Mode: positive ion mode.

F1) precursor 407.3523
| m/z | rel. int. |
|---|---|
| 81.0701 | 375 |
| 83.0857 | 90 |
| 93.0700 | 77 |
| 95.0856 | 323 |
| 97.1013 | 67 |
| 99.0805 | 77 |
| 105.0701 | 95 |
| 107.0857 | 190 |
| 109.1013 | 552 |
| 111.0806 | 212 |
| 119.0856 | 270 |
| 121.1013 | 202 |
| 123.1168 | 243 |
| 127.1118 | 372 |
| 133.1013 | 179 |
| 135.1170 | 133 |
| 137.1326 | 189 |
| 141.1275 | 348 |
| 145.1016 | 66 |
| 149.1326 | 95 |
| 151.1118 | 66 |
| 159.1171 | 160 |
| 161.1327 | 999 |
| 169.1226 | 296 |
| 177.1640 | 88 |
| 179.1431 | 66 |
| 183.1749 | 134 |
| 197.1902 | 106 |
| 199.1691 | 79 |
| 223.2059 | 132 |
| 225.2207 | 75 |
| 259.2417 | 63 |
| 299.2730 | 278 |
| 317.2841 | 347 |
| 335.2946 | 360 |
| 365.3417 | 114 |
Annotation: Best ion formula, uncertain: C26H47O3+. It comes off at 6.6 min.
Annotated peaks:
  m/z 365.3417 C24H45O2+
  m/z 335.2946 C22H39O2+
  m/z 317.2841 C22H37O+
  m/z 259.2417 C19H31+
  m/z 225.2207 C15H29O+
  m/z 223.2059 C15H27O+
  m/z 199.1691 C12H23O2+
  m/z 197.1902 C13H25O+
  m/z 183.1749 C12H23O+
  m/z 179.1431 C12H19O+
  m/z 177.1640 C13H21+
  m/z 169.1226 C10H17O2+
  m/z 161.1327 C12H17+
  m/z 159.1171 C12H15+
  m/z 151.1118 C10H15O+
  m/z 149.1326 C11H17+
  m/z 145.1016 C11H13+
  m/z 141.1275 C9H17O+
  m/z 137.1326 C10H17+
  m/z 135.1170 C10H15+
  m/z 133.1013 C10H13+
  m/z 127.1118 C8H15O+
  m/z 123.1168 C9H15+
  m/z 121.1013 C9H13+
  m/z 119.0856 C9H11+
  m/z 111.0806 C7H11O+
  m/z 109.1013 C8H13+
  m/z 107.0857 C8H11+
  m/z 105.0701 C8H9+
  m/z 99.0805 C6H11O+
  m/z 97.1013 C7H13+
  m/z 95.0856 C7H11+
  m/z 93.0700 C7H9+
  m/z 83.0857 C6H11+
  m/z 81.0701 C6H9+

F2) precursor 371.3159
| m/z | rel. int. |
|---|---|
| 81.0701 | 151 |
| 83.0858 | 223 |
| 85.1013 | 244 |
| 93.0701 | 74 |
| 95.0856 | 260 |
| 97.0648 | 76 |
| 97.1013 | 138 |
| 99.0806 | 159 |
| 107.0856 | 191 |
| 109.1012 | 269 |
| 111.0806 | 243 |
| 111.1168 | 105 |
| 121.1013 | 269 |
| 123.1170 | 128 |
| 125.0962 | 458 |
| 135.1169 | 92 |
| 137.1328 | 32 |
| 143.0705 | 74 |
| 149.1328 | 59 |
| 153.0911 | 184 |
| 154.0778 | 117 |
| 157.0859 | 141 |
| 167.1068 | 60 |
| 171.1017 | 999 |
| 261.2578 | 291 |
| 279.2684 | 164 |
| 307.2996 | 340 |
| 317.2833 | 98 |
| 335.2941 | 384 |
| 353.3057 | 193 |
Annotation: C22H43O4+; most likely C22H42O4 as [M+H]+. No structure assigned. It comes off at 6.6 min.
Annotated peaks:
  m/z 353.3057 C22H41O3+
  m/z 335.2941 C22H39O2+
  m/z 317.2833 C22H37O+
  m/z 307.2996 C21H39O+
  m/z 279.2684 C19H35O+
  m/z 261.2578 C19H33+
  m/z 171.1017 C9H15O3+
  m/z 167.1068 C10H15O2+
  m/z 157.0859 C8H13O3+
  m/z 153.0911 C9H13O2+
  m/z 149.1328 C11H17+
  m/z 143.0705 C7H11O3+
  m/z 135.1169 C10H15+
  m/z 125.0962 C8H13O+
  m/z 123.1170 C9H15+
  m/z 121.1013 C9H13+
  m/z 111.1168 C8H15+
  m/z 111.0806 C7H11O+
  m/z 109.1012 C8H13+
  m/z 107.0856 C8H11+
  m/z 99.0806 C6H11O+
  m/z 97.1013 C7H13+
  m/z 97.0648 C6H9O+
  m/z 95.0856 C7H11+
  m/z 93.0701 C7H9+
  m/z 85.1013 C6H13+
  m/z 83.0858 C6H11+
  m/z 81.0701 C6H9+

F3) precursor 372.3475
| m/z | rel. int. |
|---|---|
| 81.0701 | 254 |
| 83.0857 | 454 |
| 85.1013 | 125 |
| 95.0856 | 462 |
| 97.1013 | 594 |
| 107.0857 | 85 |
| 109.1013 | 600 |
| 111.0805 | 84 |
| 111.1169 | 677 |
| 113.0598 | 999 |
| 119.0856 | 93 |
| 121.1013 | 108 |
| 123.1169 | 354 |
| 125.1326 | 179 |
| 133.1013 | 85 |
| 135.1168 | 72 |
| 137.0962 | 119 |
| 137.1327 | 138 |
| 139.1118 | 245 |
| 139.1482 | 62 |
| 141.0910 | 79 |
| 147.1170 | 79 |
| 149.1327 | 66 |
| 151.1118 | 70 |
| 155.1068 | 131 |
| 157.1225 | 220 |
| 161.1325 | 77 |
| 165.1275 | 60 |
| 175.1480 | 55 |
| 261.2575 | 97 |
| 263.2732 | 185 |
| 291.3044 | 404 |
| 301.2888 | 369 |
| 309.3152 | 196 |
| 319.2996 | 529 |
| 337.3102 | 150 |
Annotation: C22H46NO3+; most likely C22H42O3 as [M+NH4]+. No structure assigned. It comes off at 6.7 min.
Annotated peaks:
  m/z 337.3102 C22H41O2+
  m/z 319.2996 C22H39O+
  m/z 309.3152 C21H41O+
  m/z 301.2888 C22H37+
  m/z 291.3044 C21H39+
  m/z 263.2732 C19H35+
  m/z 261.2575 C19H33+
  m/z 175.1480 C13H19+
  m/z 165.1275 C11H17O+
  m/z 161.1325 C12H17+
  m/z 157.1225 C9H17O2+
  m/z 155.1068 C9H15O2+
  m/z 151.1118 C10H15O+
  m/z 149.1327 C11H17+
  m/z 147.1170 C11H15+
  m/z 141.0910 C8H13O2+
  m/z 139.1482 C10H19+
  m/z 139.1118 C9H15O+
  m/z 137.1327 C10H17+
  m/z 137.0962 C9H13O+
  m/z 135.1168 C10H15+
  m/z 133.1013 C10H13+
  m/z 125.1326 C9H17+
  m/z 123.1169 C9H15+
  m/z 121.1013 C9H13+
  m/z 119.0856 C9H11+
  m/z 113.0598 C6H9O2+
  m/z 111.1169 C8H15+
  m/z 111.0805 C7H11O+
  m/z 109.1013 C8H13+
  m/z 107.0857 C8H11+
  m/z 97.1013 C7H13+
  m/z 95.0856 C7H11+
  m/z 85.1013 C6H13+
  m/z 83.0857 C6H11+
  m/z 81.0701 C6H9+

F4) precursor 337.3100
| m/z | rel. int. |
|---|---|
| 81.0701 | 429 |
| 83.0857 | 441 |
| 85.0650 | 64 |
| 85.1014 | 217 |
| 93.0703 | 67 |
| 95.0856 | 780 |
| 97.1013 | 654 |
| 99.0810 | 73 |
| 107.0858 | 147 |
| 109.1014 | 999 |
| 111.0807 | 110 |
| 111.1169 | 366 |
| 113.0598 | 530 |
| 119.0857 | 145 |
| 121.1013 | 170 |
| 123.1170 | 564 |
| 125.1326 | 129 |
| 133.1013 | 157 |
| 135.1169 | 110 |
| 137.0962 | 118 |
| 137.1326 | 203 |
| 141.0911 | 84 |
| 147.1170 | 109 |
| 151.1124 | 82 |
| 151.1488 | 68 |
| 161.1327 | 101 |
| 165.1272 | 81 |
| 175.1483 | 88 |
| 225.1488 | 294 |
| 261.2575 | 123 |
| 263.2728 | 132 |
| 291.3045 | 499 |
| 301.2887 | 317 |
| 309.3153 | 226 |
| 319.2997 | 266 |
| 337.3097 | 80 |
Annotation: Composition C22H41O2+; not identified further. May be an in-source fragment of F3. It comes off at 6.7 min.
Annotated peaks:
  m/z 337.3097 C22H41O2+ (precursor)
  m/z 319.2997 C22H39O+
  m/z 309.3153 C21H41O+
  m/z 301.2887 C22H37+
  m/z 291.3045 C21H39+
  m/z 263.2728 C19H35+
  m/z 261.2575 C19H33+
  m/z 175.1483 C13H19+
  m/z 165.1272 C11H17O+
  m/z 161.1327 C12H17+
  m/z 151.1488 C11H19+
  m/z 151.1124 C10H15O+
  m/z 147.1170 C11H15+
  m/z 141.0911 C8H13O2+
  m/z 137.1326 C10H17+
  m/z 137.0962 C9H13O+
  m/z 135.1169 C10H15+
  m/z 133.1013 C10H13+
  m/z 125.1326 C9H17+
  m/z 123.1170 C9H15+
  m/z 121.1013 C9H13+
  m/z 119.0857 C9H11+
  m/z 113.0598 C6H9O2+
  m/z 111.1169 C8H15+
  m/z 111.0807 C7H11O+
  m/z 109.1014 C8H13+
  m/z 107.0858 C8H11+
  m/z 99.0810 C6H11O+
  m/z 97.1013 C7H13+
  m/z 95.0856 C7H11+
  m/z 93.0703 C7H9+
  m/z 85.1014 C6H13+
  m/z 85.0650 C5H9O+
  m/z 83.0857 C6H11+
  m/z 81.0701 C6H9+

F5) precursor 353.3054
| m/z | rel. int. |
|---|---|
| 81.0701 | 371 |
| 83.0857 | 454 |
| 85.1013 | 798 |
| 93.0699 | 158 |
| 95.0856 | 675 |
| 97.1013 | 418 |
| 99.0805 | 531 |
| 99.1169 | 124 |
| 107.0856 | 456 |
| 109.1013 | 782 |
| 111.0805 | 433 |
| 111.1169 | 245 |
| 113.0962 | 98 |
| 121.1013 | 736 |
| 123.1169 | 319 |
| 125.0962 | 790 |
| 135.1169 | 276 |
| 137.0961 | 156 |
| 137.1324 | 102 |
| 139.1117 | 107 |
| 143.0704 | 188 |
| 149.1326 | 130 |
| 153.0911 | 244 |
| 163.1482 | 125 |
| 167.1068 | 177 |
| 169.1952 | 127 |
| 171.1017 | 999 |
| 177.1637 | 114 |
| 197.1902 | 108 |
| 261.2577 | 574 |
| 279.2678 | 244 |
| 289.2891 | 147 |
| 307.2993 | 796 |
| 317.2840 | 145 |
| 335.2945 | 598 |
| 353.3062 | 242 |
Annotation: Composition C22H41O3+; not identified further. It comes off at 6.6 min.
Annotated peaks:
  m/z 353.3062 C22H41O3+ (precursor)
  m/z 335.2945 C22H39O2+
  m/z 317.2840 C22H37O+
  m/z 307.2993 C21H39O+
  m/z 289.2891 C21H37+
  m/z 279.2678 C19H35O+
  m/z 261.2577 C19H33+
  m/z 197.1902 C13H25O+
  m/z 177.1637 C13H21+
  m/z 171.1017 C9H15O3+
  m/z 169.1952 C12H25+
  m/z 167.1068 C10H15O2+
  m/z 163.1482 C12H19+
  m/z 153.0911 C9H13O2+
  m/z 149.1326 C11H17+
  m/z 143.0704 C7H11O3+
  m/z 139.1117 C9H15O+
  m/z 137.1324 C10H17+
  m/z 137.0961 C9H13O+
  m/z 135.1169 C10H15+
  m/z 125.0962 C8H13O+
  m/z 123.1169 C9H15+
  m/z 121.1013 C9H13+
  m/z 113.0962 C7H13O+
  m/z 111.1169 C8H15+
  m/z 111.0805 C7H11O+
  m/z 109.1013 C8H13+
  m/z 107.0856 C8H11+
  m/z 99.1169 C7H15+
  m/z 99.0805 C6H11O+
  m/z 97.1013 C7H13+
  m/z 95.0856 C7H11+
  m/z 93.0699 C7H9+
  m/z 85.1013 C6H13+
  m/z 83.0857 C6H11+
  m/z 81.0701 C6H9+

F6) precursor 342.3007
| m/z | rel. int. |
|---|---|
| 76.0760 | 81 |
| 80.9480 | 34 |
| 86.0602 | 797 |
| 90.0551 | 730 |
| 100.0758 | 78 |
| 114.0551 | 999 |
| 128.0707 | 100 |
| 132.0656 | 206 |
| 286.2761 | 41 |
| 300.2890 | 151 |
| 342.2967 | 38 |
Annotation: Best ion formula, uncertain: C20H40NO3+. It comes off at 6.6 min.
Annotated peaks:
  m/z 342.2967 C20H40NO3+ (precursor)
  m/z 300.2890 C18H38NO2+
  m/z 132.0656 C5H10NO3+
  m/z 128.0707 C6H10NO2+
  m/z 114.0551 C5H8NO2+
  m/z 100.0758 C5H10NO+
  m/z 90.0551 C3H8NO2+
  m/z 86.0602 C4H8NO+
  m/z 76.0760 C3H10NO+

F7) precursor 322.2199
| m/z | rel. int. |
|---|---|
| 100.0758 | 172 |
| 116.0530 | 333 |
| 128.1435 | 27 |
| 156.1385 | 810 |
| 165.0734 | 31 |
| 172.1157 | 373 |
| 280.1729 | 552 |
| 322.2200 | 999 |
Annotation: Best ion formula, uncertain: C19H32NOS+. It comes off at 6.7 min.
Annotated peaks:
  m/z 322.2200 C19H32NOS+ (precursor)
  m/z 280.1729 C16H26NOS+
  m/z 172.1157 C9H18NS+
  m/z 156.1385 C9H18NO+
  m/z 116.0530 C5H10NS+
  m/z 100.0758 C5H10NO+

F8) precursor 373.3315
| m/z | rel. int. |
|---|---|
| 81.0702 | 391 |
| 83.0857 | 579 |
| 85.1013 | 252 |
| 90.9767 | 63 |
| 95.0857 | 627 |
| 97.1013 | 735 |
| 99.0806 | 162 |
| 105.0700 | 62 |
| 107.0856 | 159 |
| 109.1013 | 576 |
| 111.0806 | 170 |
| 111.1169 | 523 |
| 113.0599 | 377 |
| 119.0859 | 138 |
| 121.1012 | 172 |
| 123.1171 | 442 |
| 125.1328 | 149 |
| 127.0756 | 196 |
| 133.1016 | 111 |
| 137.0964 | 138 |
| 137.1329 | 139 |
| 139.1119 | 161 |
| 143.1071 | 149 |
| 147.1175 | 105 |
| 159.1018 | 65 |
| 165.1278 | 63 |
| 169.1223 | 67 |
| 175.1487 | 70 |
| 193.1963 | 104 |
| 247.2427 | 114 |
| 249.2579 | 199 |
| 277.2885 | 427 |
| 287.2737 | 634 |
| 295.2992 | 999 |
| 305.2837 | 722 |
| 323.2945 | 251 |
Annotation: C22H45O4+; most likely C22H44O4 as [M+H]+. No structure assigned. Likely class: Fatty Acyls. It comes off at 6.6 min.
Annotated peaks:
  m/z 323.2945 C21H39O2+
  m/z 305.2837 C21H37O+
  m/z 295.2992 C20H39O+
  m/z 287.2737 C21H35+
  m/z 277.2885 C20H37+
  m/z 193.1963 C14H25+
  m/z 175.1487 C13H19+
  m/z 169.1223 C10H17O2+
  m/z 165.1278 C11H17O+
  m/z 159.1018 C8H15O3+
  m/z 147.1175 C11H15+
  m/z 143.1071 C8H15O2+
  m/z 139.1119 C9H15O+
  m/z 137.1329 C10H17+
  m/z 137.0964 C9H13O+
  m/z 133.1016 C10H13+
  m/z 127.0756 C7H11O2+
  m/z 125.1328 C9H17+
  m/z 123.1171 C9H15+
  m/z 121.1012 C9H13+
  m/z 119.0859 C9H11+
  m/z 113.0599 C6H9O2+
  m/z 111.1169 C8H15+
  m/z 111.0806 C7H11O+
  m/z 109.1013 C8H13+
  m/z 107.0856 C8H11+
  m/z 105.0700 C8H9+
  m/z 99.0806 C6H11O+
  m/z 97.1013 C7H13+
  m/z 95.0857 C7H11+
  m/z 85.1013 C6H13+
  m/z 83.0857 C6H11+
  m/z 81.0702 C6H9+

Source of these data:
Organism: Homo sapiens
Instrument: Q Exactive
Preparation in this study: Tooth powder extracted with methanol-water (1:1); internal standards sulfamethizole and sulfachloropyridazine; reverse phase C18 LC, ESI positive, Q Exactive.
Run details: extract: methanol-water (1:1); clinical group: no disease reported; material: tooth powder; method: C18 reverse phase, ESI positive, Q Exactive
Data set: phase2 1000 teeth
Repository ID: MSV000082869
